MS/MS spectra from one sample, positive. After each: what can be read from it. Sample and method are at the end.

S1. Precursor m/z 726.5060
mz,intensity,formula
57.0706,46,C4H9+
67.0549,59,C5H7+
69.0705,44,C5H9+
71.0862,33,C5H11+
81.0704,93,C6H9+
83.0861,33,C6H11+
91.0547,31,C7H7+
93.0702,41,C7H9+
95.0860,100,C7H11+
109.1016,54,C8H13+
119.0857,38,C9H11+
121.1010,34,C9H13+
335.2573,68,
585.4869,49,
-> Composition C40H73NO8P+; not identified further. RT 1231 s.

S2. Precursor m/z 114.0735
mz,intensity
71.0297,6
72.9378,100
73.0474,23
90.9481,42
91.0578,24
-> No annotation. RT 1209 s.

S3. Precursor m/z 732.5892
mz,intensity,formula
57.0343,14,C3H5O+
57.0706,32,C4H9+
71.0862,34,C5H11+
85.1017,23,C6H13+
86.0969,5,C5H12N+
184.0733,100,C5H15NO4P+
308.2948,3,
-> ether phosphatidylcholine; PC O-33:1; C41H82NO7P; [M+H]+. RT 1189 s.

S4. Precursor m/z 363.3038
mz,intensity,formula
69.0706,5,C5H9+
83.0859,3,C6H11+
95.0860,4,C7H11+
97.1013,4,C7H13+
157.1012,17,C12H13+
195.1168,10,C15H15+
197.1322,5,C15H17+
209.1329,10,C16H17+
211.1485,9,C16H19+
223.1490,15,C17H19+
237.1645,3,C18H21+
250.1715,7,C19H22+•
251.1792,6,C19H23+
363.3041,100,C27H39+ (precursor)
-> Composition C27H39+; not identified further. RT 1175 s.

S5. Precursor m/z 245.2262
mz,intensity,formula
95.0859,13,C7H11+
107.0859,7,C8H11+
109.1014,13,C8H13+
121.1014,10,C9H13+
123.1171,12,C9H15+
135.1167,12,C10H15+
147.1168,6,C11H15+
149.1326,14,C11H17+
161.1322,12,C12H17+
163.1481,19,C12H19+
175.1479,19,C13H19+
189.1636,23,C14H21+
203.1794,10,C15H23+
245.2263,100,C18H29+ (precursor)
-> Composition C18H29+; not identified further. RT 1171 s.
Chance of each structure for C18H30O [M+H-H2O]+: octadeca-7,9,12,15-tetraen-6-ol, CCC=CCC=CCC=CC=CC(O)CCCCC, p=26%; octadeca-3,6,10,12-tetraen-9-ol, CCC=CCC=CCC(O)C=CC=CCCCCC, p=6%; octadeca-4,6,9,12-tetraen-3-ol, CCCCCC=CCC=CCC=CC=CC(O)CC, p=4%; none of these, p=64%

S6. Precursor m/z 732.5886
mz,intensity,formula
57.0343,42,C3H5O+
57.0706,100,C4H9+
69.0705,5,C5H9+
71.0862,91,C5H11+
83.0861,6,C6H11+
85.1017,63,C6H13+
86.0969,5,C5H12N+
95.0858,4,C7H11+
97.1016,5,C7H13+
99.1171,6,C7H15+
184.0733,81,C5H15NO4P+
308.2948,7,C20H38NO+
591.5722,3,
-> ether phosphatidylcholine; PC O-33:1; C41H82NO7P; [M+H]+. RT 1168 s.

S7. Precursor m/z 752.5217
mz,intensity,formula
67.0549,11,C5H7+
79.0548,7,C6H7+
81.0704,14,C6H9+
86.0969,7,C5H12N+
91.0546,8,C7H7+
93.0703,11,C7H9+
95.0859,12,C7H11+
107.0858,6,C8H11+
119.0858,9,C9H11+
121.1014,8,C9H13+
184.0733,100,C5H15NO4P+
294.3153,11,
361.2737,16,C23H37O3+
392.2919,10,
-> Level 3: PC 34:5 | C42H74NO8P | [M+H]+. Sum composition; the individual chains are not resolved. RT 1247 s.

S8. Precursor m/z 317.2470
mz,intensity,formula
81.0704,33,C6H9+
95.0860,27,C7H11+
109.1015,26,C8H13+
119.0858,26,C9H11+
121.1013,34,C9H13+
123.1170,20,C9H15+
133.1013,31,C10H13+
135.1169,27,C10H15+
147.1169,26,C11H15+
161.1325,37,C12H17+
175.1481,30,C13H19+
267.2108,22,C20H27+
285.2213,31,C20H29O+
317.2474,100,C21H33O2+ (precursor)
-> Level 3: related to FA 20:5 ethyl ester, with -CH2 (-14.0157 Da). Likely C21H32O2, observed as [M+H]+. Probably one CH2 fewer (demethylated form or lower homolog); the site is not known. RT 1225 s.

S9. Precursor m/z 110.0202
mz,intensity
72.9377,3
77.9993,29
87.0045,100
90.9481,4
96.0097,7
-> No annotation. RT 1294 s.

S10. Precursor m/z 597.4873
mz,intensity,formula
57.0707,100,C4H9+
67.0549,62,C5H7+
69.0706,30,C5H9+
71.0862,77,C5H11+
79.0547,50,C6H7+
81.0704,81,C6H9+
83.0862,34,C6H11+
85.1017,47,C6H13+
91.0547,60,C7H7+
93.0703,42,C7H9+
95.0860,88,C7H11+
109.1015,37,C8H13+
131.0855,35,C10H11+
313.2739,37,C19H37O3+
-> Composition C39H65O4+; not identified further. RT 1248 s.

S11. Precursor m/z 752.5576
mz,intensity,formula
67.0549,18,C5H7+
79.0548,13,C6H7+
81.0705,22,C6H9+
93.0703,19,C7H9+
95.0859,20,C7H11+
105.0702,9,C8H9+
107.0859,11,C8H11+
109.1015,10,C8H13+
119.0857,10,C9H11+
121.1014,12,C9H13+
184.0733,100,C5H15NO4P+
294.3155,15,C20H40N+
361.2737,43,C23H37O3+
392.2926,12,C20H43NO4P+
-> Composition C43H79NO7P+; not identified further. Likely class: Glycerophospholipids. RT 1202 s.

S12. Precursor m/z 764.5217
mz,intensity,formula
67.0549,9,C5H7+
69.0704,4,C5H9+
79.0547,5,C6H7+
81.0704,14,C6H9+
86.0970,6,C5H12N+
91.0546,5,C7H7+
93.0702,6,C7H9+
95.0860,10,C7H11+
105.0703,5,C8H9+
109.1015,6,C8H13+
119.0856,6,C9H11+
121.1017,4,
184.0733,100,C5H15NO4P+
623.5012,4,
-> Composition C43H75NO8P+; not identified further. RT 1192 s.

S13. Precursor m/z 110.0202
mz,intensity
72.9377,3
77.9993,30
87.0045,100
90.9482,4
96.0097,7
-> No confident match or formula. RT 1196 s.

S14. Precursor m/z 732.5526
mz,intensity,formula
57.0342,8,C3H5O+
57.0706,21,C4H9+
71.0861,19,C5H11+
85.1016,14,C6H13+
86.0969,6,C5H12N+
184.0732,100,C5H15NO4P+
-> Fragments are those of a phosphatidylcholine. Mass fits PC 32:1, C40H78NO8P, as [M+H]+. Only the total of carbons and double bonds is known. RT 1208 s.

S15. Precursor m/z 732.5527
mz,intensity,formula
57.0343,30,C3H5O+
57.0706,76,C4H9+
69.0705,4,C5H9+
71.0862,71,C5H11+
83.0862,4,C6H11+
85.1017,51,C6H13+
86.0969,4,C5H12N+
97.1015,4,C7H13+
99.1174,3,
184.0733,100,C5H15NO4P+
308.2946,6,
-> PC 32:1, C40H78NO8P, [M+H]+; phosphatidylcholine by its class-specific fragments. RT 1176 s.

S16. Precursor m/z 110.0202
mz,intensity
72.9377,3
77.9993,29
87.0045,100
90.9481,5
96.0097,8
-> Unknown. RT 1305 s.

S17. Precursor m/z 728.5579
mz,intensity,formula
55.0550,5,C4H7+
57.0342,33,C3H5O+
57.0706,83,C4H9+
69.0706,10,C5H9+
71.0862,76,C5H11+
81.0705,10,C6H9+
83.0860,12,C6H11+
85.1017,54,C6H13+
86.0971,5,C5H12N+
95.0860,7,C7H11+
97.1016,11,C7H13+
109.1017,5,C8H13+
184.0732,100,C5H15NO4P+
304.2634,6,
-> Tentative composition C41H79NO7P+. RT 1270 s.

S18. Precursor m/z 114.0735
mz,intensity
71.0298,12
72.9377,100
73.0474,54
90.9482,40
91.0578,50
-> No confident match or formula. RT 1232 s.

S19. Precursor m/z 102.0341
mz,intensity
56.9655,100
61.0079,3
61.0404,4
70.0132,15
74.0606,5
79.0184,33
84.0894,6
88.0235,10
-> Not annotated. RT 1175 s.

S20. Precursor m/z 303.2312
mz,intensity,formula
51.9356,5,
69.0707,7,C5H9+
89.1112,6,
93.0704,10,C7H9+
95.0860,54,C7H11+
123.1170,10,C9H15+
173.0965,12,C12H13O+
191.1073,10,C12H15O2+
260.0197,7,
290.1548,8,
303.2316,100,C20H31O2+ (precursor)
-> Composition C20H31O2+; not identified further. RT 1175 s.
Chance of each structure for C20H30O2 [M+H]+: 17beta-Hydroxy-17-methyl-5alpha-androst-9(11)-en-3-one, CC12CCC(=O)CC1CCC1C2=CCC2(C)C1CCC2(C)O, p=14%; CC1CCC2C(=CCCC2(C)C)C1(C)CCC1=CC(=O)OC1, p=3%; none of these, p=83%

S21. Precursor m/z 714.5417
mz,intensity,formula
57.0706,14,C4H9+
67.0550,32,C5H7+
69.0706,34,C5H9+
81.0704,50,C6H9+
83.0861,16,C6H11+
95.0859,45,C7H11+
97.1017,19,C7H13+
109.1016,25,C8H13+
123.1171,19,C9H15+
184.0734,41,C5H15NO4P+
280.3000,24,C19H38N+
323.2581,52,C20H35O3+
337.2738,100,C21H37O3+
378.2768,21,C19H41NO4P+
-> Composition C40H77NO7P+; not identified further. RT 1227 s.

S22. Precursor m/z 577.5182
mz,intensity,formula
55.0549,24,C4H7+
57.0706,69,C4H9+
67.0550,45,C5H7+
69.0706,50,C5H9+
71.0862,61,C5H11+
81.0705,75,C6H9+
83.0861,62,C6H11+
85.1017,38,C6H13+
95.0859,100,C7H11+
97.1016,48,C7H13+
109.1014,49,C8H13+
121.1012,21,C9H13+
123.1171,23,C9H15+
135.1167,26,C10H15+
-> Tentative composition C37H69O4+. RT 1222 s.

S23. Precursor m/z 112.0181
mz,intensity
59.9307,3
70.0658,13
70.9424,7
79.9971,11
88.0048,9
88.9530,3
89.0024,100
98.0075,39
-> Not annotated. RT 1296 s.

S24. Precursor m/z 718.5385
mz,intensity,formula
57.0707,81,C4H9+
67.0549,40,C5H7+
69.0706,45,C5H9+
71.0862,66,C5H11+
81.0704,79,C6H9+
83.0861,76,C6H11+
85.1017,39,C6H13+
95.0860,100,C7H11+
97.1016,55,C7H13+
109.1015,65,C8H13+
121.1015,31,C9H13+
184.0735,50,C5H15NO4P+
327.2895,46,C20H39O3+
577.5195,89,C37H69O4+
-> Composition C39H77NO8P+; not identified further. Likely class: Glycerophospholipids. RT 1164 s.

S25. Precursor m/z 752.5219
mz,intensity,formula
67.0549,13,C5H7+
79.0548,8,C6H7+
81.0704,15,C6H9+
91.0546,6,C7H7+
93.0703,13,C7H9+
95.0859,16,C7H11+
107.0859,9,C8H11+
109.1015,7,C8H13+
119.0857,7,C9H11+
121.1014,10,C9H13+
184.0733,100,C5H15NO4P+
294.3154,12,
361.2735,34,
392.2922,10,C24H40O4+•
-> [M+H]+ of PC 34:5, C42H74NO8P (rule-based lipid annotation). RT 1204 s.

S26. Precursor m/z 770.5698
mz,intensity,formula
57.0706,4,
67.0549,9,C5H7+
69.0706,8,C5H9+
81.0705,15,C6H9+
83.0861,5,C6H11+
86.0970,7,C5H12N+
95.0860,14,C7H11+
97.1016,6,C7H13+
109.1015,9,C8H13+
123.1173,5,C9H15+
135.1170,4,
184.0733,100,C5H15NO4P+
185.0770,4,
629.5518,7,C41H73O4+
-> Composition C43H81NO8P+; not identified further. Likely class: Glycerophospholipids. RT 1298 s.

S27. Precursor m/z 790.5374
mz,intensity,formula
67.0549,19,C5H7+
79.0547,13,C6H7+
81.0704,23,C6H9+
91.0548,16,C7H7+
93.0703,33,C7H9+
95.0859,23,C7H11+
105.0704,9,C8H9+
107.0859,17,C8H11+
119.0858,12,C9H11+
121.1014,18,C9H13+
133.1013,11,C10H13+
161.1324,9,C12H17+
184.0733,100,C5H15NO4P+
649.5177,11,
-> Composition C45H77NO8P+; not identified further. Likely class: Glycerophospholipids. RT 1238 s.

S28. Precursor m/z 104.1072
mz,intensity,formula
58.0658,3,C3H8N+ dimethyliminium
60.0815,19,C3H10N+ protonated trimethylamine
62.9298,11,
100.9630,1,
104.1074,100,C5H14NO+ (precursor)
-> [M]+ of C5H14NO: Choline, C[N+](C)(C)CCO. Likely class: Organonitrogen compounds. RT 1281 s.
Chance of each structure for C5H14NO [M]+: Choline, C[N+](C)(C)CCO, p=92%; none of these, p=8%

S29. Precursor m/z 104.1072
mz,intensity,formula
58.0658,3,C3H8N+ dimethyliminium
60.0815,21,C3H10N+ protonated trimethylamine
62.9297,15,
85.0468,2,
90.0578,2,
104.1073,100,C5H14NO+ (precursor)
-> [M]+ of C5H14NO: Choline, C[N+](C)(C)CCO. Likely class: Organonitrogen compounds. RT 1245 s.
Chance of each structure for C5H14NO [M]+: Choline, C[N+](C)(C)CCO, p=92%; none of these, p=8%

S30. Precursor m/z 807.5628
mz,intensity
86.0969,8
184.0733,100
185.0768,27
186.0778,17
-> Unknown. RT 1258 s.

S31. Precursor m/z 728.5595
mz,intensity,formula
55.0550,11,C4H7+
57.0342,27,C3H5O+
57.0706,61,C4H9+
67.0549,9,C5H7+
69.0705,28,C5H9+
71.0861,53,C5H11+
81.0704,12,C6H9+
83.0860,30,C6H11+
85.1017,41,C6H13+
95.0858,15,C7H11+
97.1017,30,C7H13+
109.1014,9,C8H13+
111.1172,11,C8H15+
184.0733,100,C5H15NO4P+
-> Tentative composition C41H79NO7P+. RT 1238 s.

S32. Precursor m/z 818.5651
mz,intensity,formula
57.0705,4,
71.0735,4,
81.0705,7,C6H9+
83.0859,6,C6H11+
86.0969,48,C5H12N+
93.0703,6,C7H9+
95.0858,8,C7H11+
146.9819,100,C2H5NaO4P+
184.0733,52,
327.2901,8,C20H39O3+
433.9633,4,
556.6369,4,
613.5162,11,
635.4998,30,
-> Ion C45H82NNaO8P+, likely [M+Na]+ of C45H82NO8P; structure open. RT 1284 s.

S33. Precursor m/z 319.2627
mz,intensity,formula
67.0550,35,C5H7+
79.0549,21,C6H7+
81.0705,44,C6H9+
93.0703,45,C7H9+
95.0860,64,C7H11+
107.0858,45,C8H11+
109.1014,40,C8H13+
121.1014,100,C9H13+
135.1168,55,C10H15+
149.1325,70,C11H17+
159.1168,16,C12H15+
163.1481,78,C12H19+
177.1640,25,C13H21+
319.2630,78,C21H35O2+ (precursor)
-> Composition C21H35O2+; not identified further. RT 1264 s.

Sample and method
Organism: Caenorhabditis elegans
MS platform: Q Exactive HF
Sample metadata: material: spent medium (exo-metabolome); genotype: wild type (N2); method: MS2 acquisition: top5
Dataset: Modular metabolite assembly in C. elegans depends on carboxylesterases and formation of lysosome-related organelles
